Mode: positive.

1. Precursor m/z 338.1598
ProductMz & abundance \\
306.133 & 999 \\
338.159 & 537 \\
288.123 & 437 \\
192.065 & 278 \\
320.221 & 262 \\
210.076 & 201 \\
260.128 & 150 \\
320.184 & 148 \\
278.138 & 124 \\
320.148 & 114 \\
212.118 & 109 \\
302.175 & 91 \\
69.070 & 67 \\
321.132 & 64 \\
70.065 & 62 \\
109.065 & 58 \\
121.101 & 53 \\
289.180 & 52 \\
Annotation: Composition C17H24NO6+; not identified further. tR 307 s.

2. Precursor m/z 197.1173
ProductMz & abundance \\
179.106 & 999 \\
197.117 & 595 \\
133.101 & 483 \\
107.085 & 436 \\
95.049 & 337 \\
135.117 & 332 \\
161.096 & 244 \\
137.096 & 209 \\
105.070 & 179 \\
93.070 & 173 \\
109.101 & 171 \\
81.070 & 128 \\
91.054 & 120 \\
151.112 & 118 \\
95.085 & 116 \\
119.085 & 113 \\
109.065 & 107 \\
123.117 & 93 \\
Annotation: C11H16O3, seen as [M+H]+. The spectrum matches Loliolide, CC1(C)CC(O)CC2(C)OC(=O)C=C12 (MSI level 2). tR 310 s.

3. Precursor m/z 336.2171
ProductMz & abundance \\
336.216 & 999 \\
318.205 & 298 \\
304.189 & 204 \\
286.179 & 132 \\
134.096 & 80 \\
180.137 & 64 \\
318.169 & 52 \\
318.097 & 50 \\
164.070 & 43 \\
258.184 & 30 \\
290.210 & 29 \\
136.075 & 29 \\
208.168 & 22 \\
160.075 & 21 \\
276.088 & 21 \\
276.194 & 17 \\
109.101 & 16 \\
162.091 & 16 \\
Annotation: Ion C19H30NO4+, likely [M+H]+ of C19H29NO4; structure open. tR 310 s.

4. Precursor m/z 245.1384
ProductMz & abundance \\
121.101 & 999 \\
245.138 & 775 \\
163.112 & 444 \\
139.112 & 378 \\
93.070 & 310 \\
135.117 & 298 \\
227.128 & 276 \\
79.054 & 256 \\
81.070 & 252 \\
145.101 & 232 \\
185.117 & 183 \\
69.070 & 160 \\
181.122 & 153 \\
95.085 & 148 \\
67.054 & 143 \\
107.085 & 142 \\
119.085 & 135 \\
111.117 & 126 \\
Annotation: Ion C12H21O5+, likely [M+H]+ of C12H20O5; structure open. tR 311 s.
Structure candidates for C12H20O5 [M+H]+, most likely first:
- Pandangolide 1a, CC1CCCCCC(O)C(=O)C(O)CC(=O)O1, p=5%
- 6-[5-(carboxymethyl)oxolan-2-yl]hexanoic acid, O=C(O)CCCCCC1CCC(CC(=O)O)O1, p=5%
- O=C(O)CCCCCCCC1OC(=O)CC1O, p=3%
- not listed, p=87%

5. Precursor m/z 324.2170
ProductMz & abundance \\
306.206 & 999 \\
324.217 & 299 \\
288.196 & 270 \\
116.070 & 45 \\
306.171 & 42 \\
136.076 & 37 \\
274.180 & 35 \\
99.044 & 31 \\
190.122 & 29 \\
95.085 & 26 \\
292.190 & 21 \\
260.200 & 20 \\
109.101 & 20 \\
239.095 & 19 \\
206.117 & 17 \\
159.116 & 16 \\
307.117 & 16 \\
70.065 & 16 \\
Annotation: Ion C18H30NO4+, likely [M+H]+ of C18H29NO4; structure open. tR 311 s.

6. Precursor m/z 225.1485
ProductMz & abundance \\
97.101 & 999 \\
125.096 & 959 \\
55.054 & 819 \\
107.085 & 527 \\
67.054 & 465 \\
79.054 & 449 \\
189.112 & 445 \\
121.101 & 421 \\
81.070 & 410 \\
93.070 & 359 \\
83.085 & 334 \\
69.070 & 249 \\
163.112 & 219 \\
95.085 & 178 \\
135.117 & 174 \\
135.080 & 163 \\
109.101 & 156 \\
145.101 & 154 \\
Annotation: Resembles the [M+H-H2O]+ spectrum of FA 18:3;O2 (m/z 293.2111); the precursor differs by -C5H8. Ion formula C13H21O3+. The scaffold is a hypothesis. tR 312 s.

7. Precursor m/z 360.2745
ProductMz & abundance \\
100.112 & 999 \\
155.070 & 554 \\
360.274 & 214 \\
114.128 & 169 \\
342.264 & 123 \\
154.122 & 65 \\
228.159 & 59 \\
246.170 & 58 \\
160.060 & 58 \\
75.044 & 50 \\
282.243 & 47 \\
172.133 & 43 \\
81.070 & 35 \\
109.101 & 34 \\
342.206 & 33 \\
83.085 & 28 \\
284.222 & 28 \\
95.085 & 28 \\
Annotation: Ion C19H38NO5+, likely [M+H]+ of C19H37NO5; structure open. tR 313 s.

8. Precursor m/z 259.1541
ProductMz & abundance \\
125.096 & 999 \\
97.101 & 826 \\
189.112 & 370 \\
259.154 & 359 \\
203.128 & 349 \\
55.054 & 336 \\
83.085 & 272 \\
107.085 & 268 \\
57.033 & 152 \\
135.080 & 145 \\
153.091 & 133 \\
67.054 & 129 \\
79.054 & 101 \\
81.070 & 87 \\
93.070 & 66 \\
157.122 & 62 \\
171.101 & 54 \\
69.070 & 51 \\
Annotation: Composition C13H23O5+; not identified further. tR 314 s.

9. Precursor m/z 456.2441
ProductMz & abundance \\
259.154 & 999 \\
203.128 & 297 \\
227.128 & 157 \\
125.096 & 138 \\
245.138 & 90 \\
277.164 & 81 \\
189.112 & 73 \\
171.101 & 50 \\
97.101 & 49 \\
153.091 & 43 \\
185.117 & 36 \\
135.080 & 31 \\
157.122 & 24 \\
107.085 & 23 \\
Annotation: Ion C19H38NO11+, likely [M+NH4]+ of C19H34O11; structure open. tR 314 s.

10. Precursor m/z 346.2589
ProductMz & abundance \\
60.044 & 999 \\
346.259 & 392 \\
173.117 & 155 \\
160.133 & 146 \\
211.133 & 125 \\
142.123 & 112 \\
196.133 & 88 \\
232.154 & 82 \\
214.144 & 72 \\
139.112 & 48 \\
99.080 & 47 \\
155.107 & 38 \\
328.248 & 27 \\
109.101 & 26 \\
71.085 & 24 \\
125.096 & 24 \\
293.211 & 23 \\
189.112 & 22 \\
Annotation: Level 4: C18H35NO5 | [M+H]+. tR 316 s.

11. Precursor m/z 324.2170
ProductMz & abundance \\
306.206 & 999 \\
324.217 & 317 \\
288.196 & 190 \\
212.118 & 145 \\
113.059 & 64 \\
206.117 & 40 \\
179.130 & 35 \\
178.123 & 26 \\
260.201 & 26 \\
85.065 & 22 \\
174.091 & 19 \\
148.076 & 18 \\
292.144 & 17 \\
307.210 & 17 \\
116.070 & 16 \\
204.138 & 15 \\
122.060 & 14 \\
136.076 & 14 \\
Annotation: Ion C18H30NO4+, likely [M+H]+ of C18H29NO4; structure open. tR 318 s.

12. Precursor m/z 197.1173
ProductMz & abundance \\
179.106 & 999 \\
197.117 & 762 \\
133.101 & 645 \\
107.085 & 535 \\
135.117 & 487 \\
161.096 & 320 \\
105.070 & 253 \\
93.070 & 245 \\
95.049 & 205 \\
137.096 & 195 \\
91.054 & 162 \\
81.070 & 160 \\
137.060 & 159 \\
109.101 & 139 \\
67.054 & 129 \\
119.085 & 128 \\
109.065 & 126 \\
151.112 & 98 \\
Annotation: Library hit: Loliolide; C11H16O3; [M+H]+; CC1(C)CC(O)CC2(C)OC(=O)C=C12. tR 318 s.

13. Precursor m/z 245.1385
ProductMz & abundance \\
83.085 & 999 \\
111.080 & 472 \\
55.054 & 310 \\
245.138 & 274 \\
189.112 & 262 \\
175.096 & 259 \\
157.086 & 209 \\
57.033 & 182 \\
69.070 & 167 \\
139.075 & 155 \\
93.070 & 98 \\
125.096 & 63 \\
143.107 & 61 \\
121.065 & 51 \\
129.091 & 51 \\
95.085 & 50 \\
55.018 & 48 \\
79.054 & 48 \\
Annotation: Ion C12H21O5+, likely [M+H]+ of C12H20O5; structure open. tR 319 s.

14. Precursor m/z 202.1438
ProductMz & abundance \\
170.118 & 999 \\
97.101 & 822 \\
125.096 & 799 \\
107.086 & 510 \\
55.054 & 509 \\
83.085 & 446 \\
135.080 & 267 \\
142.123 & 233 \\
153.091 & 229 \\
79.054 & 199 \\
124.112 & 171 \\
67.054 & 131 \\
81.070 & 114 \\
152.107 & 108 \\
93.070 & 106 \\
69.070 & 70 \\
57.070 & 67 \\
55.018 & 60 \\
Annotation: Ion C10H20NO3+, likely [M+H]+ of C10H19NO3; structure open. Likely class: Fatty Acyls. tR 319 s.
Structure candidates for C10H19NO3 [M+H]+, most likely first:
- methyl 9-amino-9-oxononanoate, COC(=O)CCCCCCCC(N)=O, p=42%
- 10-amino-10-oxodecanoic acid, NC(=O)CCCCCCCCC(=O)O, p=3%
- 8-amino-3,6-dimethyl-8-oxooctanoic acid, CC(CCC(C)CC(=O)O)CC(N)=O, p=3%
- not listed, p=52%

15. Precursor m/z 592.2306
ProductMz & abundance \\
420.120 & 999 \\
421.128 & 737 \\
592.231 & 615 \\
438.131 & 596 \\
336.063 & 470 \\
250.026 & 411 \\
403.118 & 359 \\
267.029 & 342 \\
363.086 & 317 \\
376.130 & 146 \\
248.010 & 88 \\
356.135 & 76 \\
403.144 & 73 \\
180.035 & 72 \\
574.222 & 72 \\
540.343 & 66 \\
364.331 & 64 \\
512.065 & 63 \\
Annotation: No confident match or formula. tR 321 s.

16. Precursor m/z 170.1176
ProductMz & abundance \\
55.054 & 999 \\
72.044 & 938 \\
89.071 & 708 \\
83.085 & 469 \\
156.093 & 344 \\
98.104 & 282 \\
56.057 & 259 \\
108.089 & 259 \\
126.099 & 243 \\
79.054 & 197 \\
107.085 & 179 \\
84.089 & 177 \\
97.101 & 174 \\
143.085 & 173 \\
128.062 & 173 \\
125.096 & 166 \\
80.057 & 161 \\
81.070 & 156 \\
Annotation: Composition C9H16NO2+; not identified further. Possibly formed in the source. tR 321 s.

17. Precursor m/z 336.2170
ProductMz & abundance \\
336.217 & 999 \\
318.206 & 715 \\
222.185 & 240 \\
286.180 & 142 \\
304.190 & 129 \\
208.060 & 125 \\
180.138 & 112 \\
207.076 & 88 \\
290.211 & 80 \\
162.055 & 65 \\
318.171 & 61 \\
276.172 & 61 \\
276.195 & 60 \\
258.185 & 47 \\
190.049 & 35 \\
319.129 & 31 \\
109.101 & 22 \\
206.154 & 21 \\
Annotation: Ion C19H30NO4+, likely [M+H]+ of C19H29NO4; structure open. tR 322 s.

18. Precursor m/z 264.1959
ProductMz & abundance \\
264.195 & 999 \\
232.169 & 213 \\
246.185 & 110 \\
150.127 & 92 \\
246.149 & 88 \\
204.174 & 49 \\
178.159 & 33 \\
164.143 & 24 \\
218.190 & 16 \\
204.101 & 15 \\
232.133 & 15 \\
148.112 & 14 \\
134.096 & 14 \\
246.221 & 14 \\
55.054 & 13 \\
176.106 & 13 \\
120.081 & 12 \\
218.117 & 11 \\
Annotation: Composition C16H26NO2+; not identified further. tR 322 s.

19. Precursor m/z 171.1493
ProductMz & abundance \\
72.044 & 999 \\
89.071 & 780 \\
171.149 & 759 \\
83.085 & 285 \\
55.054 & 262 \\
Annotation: Ion C9H19N2O+, likely [M+H]+ of C9H18N2O; structure open. tR 325 s.
Structure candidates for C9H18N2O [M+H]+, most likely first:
- 3-Cyclohexyl-1,1-dimethylurea, CN(C)C(=O)NC1CCCCC1, p=28%
- not listed, p=72%

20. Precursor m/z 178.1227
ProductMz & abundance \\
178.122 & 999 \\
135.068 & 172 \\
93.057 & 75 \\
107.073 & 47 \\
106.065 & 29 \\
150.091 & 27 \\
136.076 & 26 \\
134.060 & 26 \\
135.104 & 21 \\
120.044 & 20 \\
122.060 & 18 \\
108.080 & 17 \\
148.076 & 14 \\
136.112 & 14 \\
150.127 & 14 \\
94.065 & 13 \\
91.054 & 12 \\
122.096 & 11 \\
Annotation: Ion C11H16NO+, likely [M+H]+ of C11H15NO; structure open. tR 327 s.

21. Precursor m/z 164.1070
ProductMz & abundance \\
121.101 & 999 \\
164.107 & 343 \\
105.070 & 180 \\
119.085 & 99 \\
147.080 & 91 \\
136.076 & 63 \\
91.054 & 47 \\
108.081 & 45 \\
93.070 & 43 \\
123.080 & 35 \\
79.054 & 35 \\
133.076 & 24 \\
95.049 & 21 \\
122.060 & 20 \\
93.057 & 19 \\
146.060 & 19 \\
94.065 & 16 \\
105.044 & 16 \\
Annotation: Composition C10H14NO+; not identified further. tR 328 s.

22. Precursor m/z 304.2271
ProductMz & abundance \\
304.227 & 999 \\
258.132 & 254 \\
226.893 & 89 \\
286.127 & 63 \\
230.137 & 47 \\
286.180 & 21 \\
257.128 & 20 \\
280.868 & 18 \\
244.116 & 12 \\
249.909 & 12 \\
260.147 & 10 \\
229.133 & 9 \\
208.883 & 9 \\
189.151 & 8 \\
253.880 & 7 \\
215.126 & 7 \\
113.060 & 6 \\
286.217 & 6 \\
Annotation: No confident match or formula. tR 329 s.

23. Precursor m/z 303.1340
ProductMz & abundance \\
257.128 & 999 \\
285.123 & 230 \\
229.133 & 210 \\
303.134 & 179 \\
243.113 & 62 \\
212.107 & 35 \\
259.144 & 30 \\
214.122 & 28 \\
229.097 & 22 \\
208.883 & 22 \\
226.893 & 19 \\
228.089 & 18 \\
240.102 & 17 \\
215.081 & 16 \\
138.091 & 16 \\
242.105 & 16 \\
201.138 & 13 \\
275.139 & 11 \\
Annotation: Composition C16H19N2O4+; not identified further. tR 329 s.

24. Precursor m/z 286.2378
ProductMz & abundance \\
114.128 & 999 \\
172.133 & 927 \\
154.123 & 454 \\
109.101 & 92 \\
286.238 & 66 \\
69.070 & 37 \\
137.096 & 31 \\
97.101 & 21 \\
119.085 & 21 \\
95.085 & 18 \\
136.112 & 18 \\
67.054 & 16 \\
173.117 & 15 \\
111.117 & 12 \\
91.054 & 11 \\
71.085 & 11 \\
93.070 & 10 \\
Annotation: Ion C16H32NO3+, likely [M+H]+ of C16H31NO3; structure open. tR 337 s.

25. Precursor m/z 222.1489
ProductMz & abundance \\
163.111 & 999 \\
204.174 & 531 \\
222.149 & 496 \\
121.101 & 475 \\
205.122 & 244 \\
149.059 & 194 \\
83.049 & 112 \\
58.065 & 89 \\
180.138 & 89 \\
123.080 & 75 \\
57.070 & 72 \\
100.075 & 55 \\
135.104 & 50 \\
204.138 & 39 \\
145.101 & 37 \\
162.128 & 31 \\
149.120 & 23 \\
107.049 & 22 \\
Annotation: Composition C13H20NO2+; not identified further. tR 339 s.

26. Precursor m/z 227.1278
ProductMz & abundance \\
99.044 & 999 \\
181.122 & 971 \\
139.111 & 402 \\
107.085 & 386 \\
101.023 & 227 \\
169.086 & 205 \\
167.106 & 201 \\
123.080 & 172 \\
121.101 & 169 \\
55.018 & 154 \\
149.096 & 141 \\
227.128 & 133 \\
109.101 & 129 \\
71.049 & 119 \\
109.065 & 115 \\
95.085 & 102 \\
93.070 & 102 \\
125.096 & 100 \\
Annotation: Ion C12H19O4+, likely [M+H]+ of C12H18O4; structure open. tR 340 s.

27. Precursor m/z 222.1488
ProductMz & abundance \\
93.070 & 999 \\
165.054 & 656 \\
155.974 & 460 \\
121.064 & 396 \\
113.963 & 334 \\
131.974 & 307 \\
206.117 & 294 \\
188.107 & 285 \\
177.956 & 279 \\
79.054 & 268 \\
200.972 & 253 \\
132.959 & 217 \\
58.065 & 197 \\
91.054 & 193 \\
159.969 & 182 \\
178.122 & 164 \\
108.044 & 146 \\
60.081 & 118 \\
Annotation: Composition C13H20NO2+; not identified further. tR 340 s.

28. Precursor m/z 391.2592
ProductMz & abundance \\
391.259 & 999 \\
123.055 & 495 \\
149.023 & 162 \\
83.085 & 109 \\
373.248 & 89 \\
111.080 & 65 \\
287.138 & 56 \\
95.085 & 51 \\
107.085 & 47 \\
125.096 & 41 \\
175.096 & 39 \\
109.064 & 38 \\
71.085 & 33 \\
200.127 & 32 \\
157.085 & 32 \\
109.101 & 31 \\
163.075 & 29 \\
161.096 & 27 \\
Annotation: Ion C22H35N2O4+, likely [M+H]+ of C22H34N2O4; structure open. tR 341 s.

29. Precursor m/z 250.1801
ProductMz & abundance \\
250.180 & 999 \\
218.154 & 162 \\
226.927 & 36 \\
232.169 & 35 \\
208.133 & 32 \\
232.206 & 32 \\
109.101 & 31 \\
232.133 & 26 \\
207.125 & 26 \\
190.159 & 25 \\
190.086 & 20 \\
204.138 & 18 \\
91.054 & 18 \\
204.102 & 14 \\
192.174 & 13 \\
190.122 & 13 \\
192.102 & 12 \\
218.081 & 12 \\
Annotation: Composition C15H24NO2+; not identified further. tR 341 s.

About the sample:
Acquired on: Orbitrap Fusion Lumos
Study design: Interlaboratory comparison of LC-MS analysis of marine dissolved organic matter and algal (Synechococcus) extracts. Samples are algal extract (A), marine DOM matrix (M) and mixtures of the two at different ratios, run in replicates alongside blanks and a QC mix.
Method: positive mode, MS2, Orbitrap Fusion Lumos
Material: algal extract
Study: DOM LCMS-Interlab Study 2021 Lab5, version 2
